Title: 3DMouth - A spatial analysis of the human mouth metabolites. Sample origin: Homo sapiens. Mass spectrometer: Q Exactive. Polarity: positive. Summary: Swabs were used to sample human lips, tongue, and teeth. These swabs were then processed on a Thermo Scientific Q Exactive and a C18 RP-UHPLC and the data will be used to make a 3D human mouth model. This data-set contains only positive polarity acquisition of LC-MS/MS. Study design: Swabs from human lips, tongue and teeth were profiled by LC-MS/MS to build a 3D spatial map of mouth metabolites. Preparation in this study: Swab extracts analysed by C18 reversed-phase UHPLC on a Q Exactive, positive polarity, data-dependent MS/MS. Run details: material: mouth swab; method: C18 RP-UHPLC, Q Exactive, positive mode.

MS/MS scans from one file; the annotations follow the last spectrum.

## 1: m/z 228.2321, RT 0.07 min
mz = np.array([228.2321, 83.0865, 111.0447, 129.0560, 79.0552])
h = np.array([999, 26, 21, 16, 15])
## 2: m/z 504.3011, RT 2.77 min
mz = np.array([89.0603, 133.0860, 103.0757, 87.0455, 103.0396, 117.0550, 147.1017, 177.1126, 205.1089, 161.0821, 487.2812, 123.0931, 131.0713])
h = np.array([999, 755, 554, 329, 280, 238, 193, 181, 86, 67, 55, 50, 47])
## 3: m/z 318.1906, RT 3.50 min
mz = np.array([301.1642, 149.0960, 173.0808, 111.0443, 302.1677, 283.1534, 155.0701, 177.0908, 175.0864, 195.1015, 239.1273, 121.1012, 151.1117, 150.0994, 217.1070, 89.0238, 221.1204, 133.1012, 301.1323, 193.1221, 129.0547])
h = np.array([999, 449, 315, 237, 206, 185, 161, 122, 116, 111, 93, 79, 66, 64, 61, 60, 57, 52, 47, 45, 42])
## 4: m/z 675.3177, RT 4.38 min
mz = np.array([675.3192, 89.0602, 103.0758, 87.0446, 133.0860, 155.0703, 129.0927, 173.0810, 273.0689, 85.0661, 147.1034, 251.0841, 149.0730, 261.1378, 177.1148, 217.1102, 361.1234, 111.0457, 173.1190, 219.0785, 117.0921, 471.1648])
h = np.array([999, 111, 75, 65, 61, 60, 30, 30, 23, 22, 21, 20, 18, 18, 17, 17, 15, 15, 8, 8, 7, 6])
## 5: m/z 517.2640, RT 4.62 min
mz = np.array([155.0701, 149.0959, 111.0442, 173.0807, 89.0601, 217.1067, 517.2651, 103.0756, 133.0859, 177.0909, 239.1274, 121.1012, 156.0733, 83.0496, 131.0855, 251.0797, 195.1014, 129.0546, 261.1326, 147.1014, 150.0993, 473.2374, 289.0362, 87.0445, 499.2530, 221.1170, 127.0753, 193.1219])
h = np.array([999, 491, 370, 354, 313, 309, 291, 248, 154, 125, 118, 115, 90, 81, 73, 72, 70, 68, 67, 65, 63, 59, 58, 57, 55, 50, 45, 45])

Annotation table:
1 (228.2321): Ion formula C14H30NO+; adduct and structure open.
Annotated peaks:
228.2321: C14H30NO+ precursor
83.0865: C6H11+ loss of C8H19NO
79.0552: C6H7+ loss of C8H23NO
2 (504.3011): C21H46NO12+; most likely C21H42O12 as [M+NH4]+. No structure assigned. Class: Carboxylic acids and derivatives.
Annotated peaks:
177.1126: C8H17O4+
161.0821: C7H13O4+
147.1017: C7H15O3+
131.0713: C6H11O3+
117.0550: C5H9O3+
103.0757: C5H11O2+
103.0396: C4H7O3+
89.0603: C4H9O2+
Possible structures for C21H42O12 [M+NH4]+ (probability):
O=C(O)CCOCCOCCOCCOCCOCCOCCOCCOCCOCCO (14%)
COC(=O)COCCOCCOCCOCCOCCOCCOCCOCCOCCO (7%)
something else (79%)
3 (318.1906): Ion formula probably C15H28NO6+.
Annotated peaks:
301.1642: C15H25O6+ loss of NH3
283.1534: C15H23O5+ loss of H2O + NH3
239.1273: C13H19O4+ loss of C2H9NO2
217.1070: C10H17O5+ loss of C5H11NO
193.1221: C12H17O2+ loss of C3H11NO4
173.0808: C8H13O4+ loss of C7H15NO2
151.1117: C10H15O+ loss of C5H13NO5
149.0960: C10H13O+ loss of C5H15NO5
129.0547: C6H9O3+ loss of C9H19NO3
121.1012: C9H13+ loss of C6H15NO6
111.0443: C6H7O2+
89.0238: C3H5O3+
4 (675.3177): Ion formula C30H52NaO15+; adduct and structure open. Another ion of the same compound would help confirm this.
Annotated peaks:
675.3192: C30H52NaO15+ precursor
361.1234: C26H17O2+
173.0810: C8H13O4+
117.0921: C6H13O2+
103.0758: C5H11O2+
89.0602: C4H9O2+
87.0446: C4H7O2+
5 (517.2640): Level 4: C25H41O11+.
Annotated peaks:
517.2651: C25H41O11+ precursor
499.2530: C25H39O10+ loss of H2O
473.2374: C23H37O10+ loss of C2H4O
261.1326: C12H21O6+
239.1274: C13H19O4+
221.1170: C13H17O3+
217.1067: C10H17O5+
195.1014: C11H15O3+
193.1219: C12H17O2+
177.0909: C11H13O2+
173.0807: C8H13O4+
149.0959: C10H13O+
147.1014: C7H15O3+
131.0855: C10H11+
129.0546: C6H9O3+
127.0753: C7H11O2+
121.1012: C9H13+
111.0442: C6H7O2+
103.0756: C5H11O2+
89.0601: C4H9O2+
87.0445: C4H7O2+
83.0496: C5H7O+
